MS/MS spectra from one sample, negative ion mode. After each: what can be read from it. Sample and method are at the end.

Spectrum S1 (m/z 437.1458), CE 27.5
59.014 | 8 [C2H3O2-]; 71.014 | 5 [C3H3O2-]; 188.048 | 5; 216.043 | 6; 229.014 | 17; 244.038 | 60 [C13H8O5-•]; 245.042 | 4; 259.061 | 100 [C14H11O5- (loss of C7H14O5)]; 260.064 | 6; 274.085 | 83 [C15H14O5-•]; 275.088 | 6; 437.145 | 24 [precursor]
Identity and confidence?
Ion C21H25O10-, likely [M-H]- of C21H26O10; structure open. Confidence 0.98.

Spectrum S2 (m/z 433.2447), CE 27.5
59.014 | 100 [C2H3O2-]; 71.014 | 30 [C3H3O2-]; 73.030 | 5 [C3H5O2-]; 85.030 | 9 [C4H5O2-]; 89.025 | 26 [C3H5O3-]; 101.025 | 21 [C4H5O3-]; 113.025 | 13 [C5H5O3-]; 119.035 | 11 [C4H7O4-]; 161.046 | 8 [C6H9O5-]; 179.056 | 4 [C6H11O6-]; 433.248 | 9 [precursor]
Which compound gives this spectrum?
Composition C21H37O9-; not identified further. Confidence 0.99.

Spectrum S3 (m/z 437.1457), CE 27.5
59.014 | 11 [C2H3O2-]; 71.014 | 5 [C3H3O2-]; 101.024 | 5 [C4H5O3-]; 188.048 | 6; 216.043 | 8; 229.014 | 17; 244.038 | 62 [C13H8O5-•]; 245.043 | 5; 259.061 | 100 [C14H11O5- (loss of C7H14O5)]; 260.065 | 8; 274.085 | 69 [C15H14O5-•]; 275.089 | 5; 422.123 | 5; 437.146 | 38 [precursor]
Identity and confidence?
Ion C21H25O10-, likely [M-H]- of C21H26O10; structure open. Confidence 0.98.

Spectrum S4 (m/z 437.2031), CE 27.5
55.019 | 6; 57.035 | 7 [C3H5O-]; 59.014 | 76 [C2H3O2-]; 71.014 | 100 [C3H3O2-]; 73.030 | 42 [C3H5O2-]; 83.014 | 12 [C4H3O2-]; 85.030 | 46 [C4H5O2-]; 87.009 | 5 [C3H3O3-]; 89.025 | 51 [C3H5O3-]; 95.014 | 7 [C5H3O2-]; 97.030 | 7 [C5H5O2-]; 99.009 | 20 [C4H3O3-]; 101.025 | 68 [C4H5O3-]; 113.025 | 34 [C5H5O3-]; 119.035 | 4 [C4H7O4-]; 125.025 | 11 [C6H5O3-]; 131.035 | 9 [C5H7O4-]; 143.036 | 5 [C6H7O4-]; 143.108 | 7 [C8H15O2-]; 149.046 | 17 [C5H9O5-]; 159.030 | 8 [C6H7O5-]; 161.046 | 36 [C6H9O5-]; 191.057 | 5 [C7H11O6-]; 233.066 | 10 [C9H13O7-]; 293.089 | 6 [C11H17O9- (loss of C8H16O2)]; 305.161 | 52 [C14H25O7- (loss of C5H8O4)]; 437.203 | 91 [precursor]
Identity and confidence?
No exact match. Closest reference: 1-Octen-3-yl primeveroside, C=CC(CCCCC)OC1OC(COC2OCC(O)C(O)C2O)C(O)C(O)C1O ([M-H]- 421.2079), shifted by +15.9949 (+O). So [M-H]- of C19H34O11. Reads as an extra oxygen (hydroxylated or oxidized form). Treat the relationship as a lead only.

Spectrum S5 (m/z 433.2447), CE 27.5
55.019 | 6 [C3H3O-]; 57.035 | 4 [C3H5O-]; 59.014 | 100 [C2H3O2-]; 71.014 | 86 [C3H3O2-]; 73.030 | 23 [C3H5O2-]; 83.014 | 9 [C4H3O2-]; 85.030 | 36 [C4H5O2-]; 89.025 | 50 [C3H5O3-]; 95.014 | 7 [C5H3O2-]; 99.009 | 7 [C4H3O3-]; 101.025 | 61 [C4H5O3-]; 113.025 | 38 [C5H5O3-]; 119.035 | 20 [C4H7O4-]; 143.035 | 8 [C6H7O4-]; 159.030 | 7 [C6H7O5-]; 161.046 | 33 [C6H9O5-]; 179.056 | 8; 271.192 | 7 [C15H27O4- (loss of C6H10O5)]; 415.234 | 4; 433.246 | 42 [precursor]
What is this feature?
Level 3: related to the [M-H]- ion of a known compound, CC(O)C=CC1C(C)C(OC2OC(CO)C(O)C(O)C2O)C(O)CC1(C)C, with +C2H4O (+44.0262 Da). That gives C21H38O9 ([M-H]-). The formula is firmer than the structure.

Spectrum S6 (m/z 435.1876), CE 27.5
59.014 | 24 [C2H3O2-]; 71.014 | 14 [C3H3O2-]; 73.030 | 6 [C3H5O2-]; 85.030 | 4 [C4H5O2-]; 89.025 | 10 [C3H5O3-]; 101.025 | 12 [C4H5O3-]; 113.025 | 6 [C5H5O3-]; 137.097 | 12 [C9H13O-]; 155.108 | 100 [C9H15O2-]; 156.111 | 5; 161.045 | 5 [C6H9O5-]; 199.098 | 24 [C10H15O4-]; 253.093 | 9 [C9H17O8- (loss of C10H14O3)]; 435.185 | 67 [precursor]
What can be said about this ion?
Ion C19H31O11-, likely [M-H]- of C19H32O11; structure open. Confidence 0.96.

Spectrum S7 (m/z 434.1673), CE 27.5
59.014 | 9 [C2H3O2-]; 71.014 | 8 [C3H3O2-]; 89.025 | 13 [C3H5O3-]; 125.025 | 5 [C6H5O3-]; 140.072 | 100 [C7H10NO2-]; 233.067 | 6 [C9H13O7-]; 293.088 | 8 [C11H17O9- (loss of C7H11NO2)]
What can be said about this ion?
Ion C18H28NO11-, likely [M-H]- of C18H29NO11; structure open. Class: Organooxygen compounds. Confidence 0.97.

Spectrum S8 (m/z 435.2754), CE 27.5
59.014 | 4 [C2H3O2-]; 72.993 | 4 [C2HO3-]; 96.960 | 4; 97.066 | 6 [C6H9O-]; 125.061 | 34 [C7H9O2-]; 143.072 | 67 [C7H11O3-]; 163.113 | 5 [C11H15O-]; 165.129 | 8 [C11H17O-]; 247.206 | 7 [C17H27O- (loss of C8H12O5)]; 291.197 | 57 [C18H27O3- (loss of C7H12O3)]; 292.200 | 7; 309.207 | 100 [C18H29O4- (loss of C7H10O2)]; 310.210 | 6; 435.275 | 12 [precursor]
What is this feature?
Tentative composition C25H39O6-. Confidence 0.51.

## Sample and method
Study organism: Aconitum carmichaelii
Acquired on: Q Exactive
Project: Reference metabolome of Aconitum carmichaelii, several tissues, redundant spectra removed
